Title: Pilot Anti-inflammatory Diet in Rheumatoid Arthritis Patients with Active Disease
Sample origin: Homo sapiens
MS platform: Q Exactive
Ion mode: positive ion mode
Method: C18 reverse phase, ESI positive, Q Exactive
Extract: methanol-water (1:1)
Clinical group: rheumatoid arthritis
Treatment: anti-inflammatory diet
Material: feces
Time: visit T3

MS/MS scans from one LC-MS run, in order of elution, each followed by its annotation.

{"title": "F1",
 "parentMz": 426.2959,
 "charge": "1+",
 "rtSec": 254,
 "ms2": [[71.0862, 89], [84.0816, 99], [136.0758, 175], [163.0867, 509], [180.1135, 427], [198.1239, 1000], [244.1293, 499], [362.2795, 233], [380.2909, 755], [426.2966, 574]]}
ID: Ion formula probably C22H40N3O5+. Class: Carboxylic acids and derivatives.
Peak formulas, by exact mass: 71.0862 C5H11+; 84.0816 C5H10N+; 136.0758 C8H10NO+; 163.0867 C9H11N2O+; 180.1135 C9H14N3O+; 198.1239 C9H16N3O2+; 244.1293 C10H18N3O4+; 362.2795 C21H36N3O2+; 380.2909 C21H38N3O3+; 426.2966 C22H40N3O5+ precursor

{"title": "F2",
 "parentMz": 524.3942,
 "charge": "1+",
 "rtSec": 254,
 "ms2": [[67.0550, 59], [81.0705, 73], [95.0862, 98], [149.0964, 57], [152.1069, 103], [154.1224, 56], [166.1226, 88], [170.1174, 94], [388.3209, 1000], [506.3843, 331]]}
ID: Ion formula probably C30H54NO6+.
Peak formulas, by exact mass: 67.0550 C5H7+; 81.0705 C6H9+; 95.0862 C7H11+; 149.0964 C10H13O+; 152.1069 C9H14NO+; 154.1224 C9H16NO+; 166.1226 C10H16NO+; 170.1174 C9H16NO2+; 388.3209 C25H42NO2+; 506.3843 C30H52NO5+

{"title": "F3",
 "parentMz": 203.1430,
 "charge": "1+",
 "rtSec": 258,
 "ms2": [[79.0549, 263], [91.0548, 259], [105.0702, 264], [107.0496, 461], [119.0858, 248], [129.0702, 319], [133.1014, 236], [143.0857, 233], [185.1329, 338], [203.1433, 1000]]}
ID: Composition C14H19O+; not identified further.
Peak formulas, by exact mass: 79.0549 C6H7+; 91.0548 C7H7+; 105.0702 C8H9+; 107.0496 C7H7O+; 119.0858 C9H11+; 129.0702 C10H9+; 133.1014 C10H13+; 143.0857 C11H11+; 185.1329 C14H17+; 203.1433 C14H19O+ precursor

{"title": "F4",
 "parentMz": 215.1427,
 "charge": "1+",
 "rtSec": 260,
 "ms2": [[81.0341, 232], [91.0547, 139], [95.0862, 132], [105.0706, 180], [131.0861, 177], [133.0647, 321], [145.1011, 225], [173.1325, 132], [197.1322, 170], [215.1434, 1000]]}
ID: Composition C15H19O+; not identified further.
Peak formulas, by exact mass: 81.0341 C5H5O+; 91.0547 C7H7+; 95.0862 C7H11+; 105.0706 C8H9+; 131.0861 C10H11+; 133.0647 C9H9O+; 145.1011 C11H13+; 173.1325 C13H17+; 197.1322 C15H17+; 215.1434 C15H19O+ precursor

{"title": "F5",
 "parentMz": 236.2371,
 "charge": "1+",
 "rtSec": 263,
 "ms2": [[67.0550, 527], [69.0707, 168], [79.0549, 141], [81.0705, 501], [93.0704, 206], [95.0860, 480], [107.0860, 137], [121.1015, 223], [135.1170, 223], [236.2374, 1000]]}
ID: Composition C16H30N+; not identified further.
Peak formulas, by exact mass: 67.0550 C5H7+; 69.0707 C5H9+; 79.0549 C6H7+; 81.0705 C6H9+; 93.0704 C7H9+; 95.0860 C7H11+; 107.0860 C8H11+; 121.1015 C9H13+; 135.1170 C10H15+; 236.2374 C16H30N+ precursor

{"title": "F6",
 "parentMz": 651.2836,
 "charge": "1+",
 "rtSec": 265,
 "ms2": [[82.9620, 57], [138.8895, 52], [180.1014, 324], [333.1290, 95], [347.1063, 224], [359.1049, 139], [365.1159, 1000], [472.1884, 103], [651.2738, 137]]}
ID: Unknown.

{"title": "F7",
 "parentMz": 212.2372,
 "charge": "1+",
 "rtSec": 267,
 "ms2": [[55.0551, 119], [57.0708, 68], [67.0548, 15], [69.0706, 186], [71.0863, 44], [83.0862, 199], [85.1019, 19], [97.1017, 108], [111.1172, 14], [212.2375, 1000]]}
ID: Composition C14H30N+; not identified further.
Peak formulas, by exact mass: 55.0551 C4H7+; 57.0708 C4H9+; 67.0548 C5H7+; 69.0706 C5H9+; 71.0863 C5H11+; 83.0862 C6H11+; 85.1019 C6H13+; 97.1017 C7H13+; 111.1172 C8H15+; 212.2375 C14H30N+ precursor

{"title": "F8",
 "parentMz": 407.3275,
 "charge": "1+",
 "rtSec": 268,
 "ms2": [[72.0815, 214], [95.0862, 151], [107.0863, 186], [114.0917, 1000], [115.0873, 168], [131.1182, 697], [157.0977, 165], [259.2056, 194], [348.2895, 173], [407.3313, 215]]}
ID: Composition C24H43N2O3+; not identified further.
Peak formulas, by exact mass: 72.0815 C4H10N+; 95.0862 C7H11+; 107.0863 C8H11+; 114.0917 C6H12NO+; 115.0873 C5H11N2O+; 131.1182 C6H15N2O+; 157.0977 C7H13N2O2+; 259.2056 C18H27O+; 348.2895 C22H38NO2+; 407.3313 C24H43N2O3+ precursor
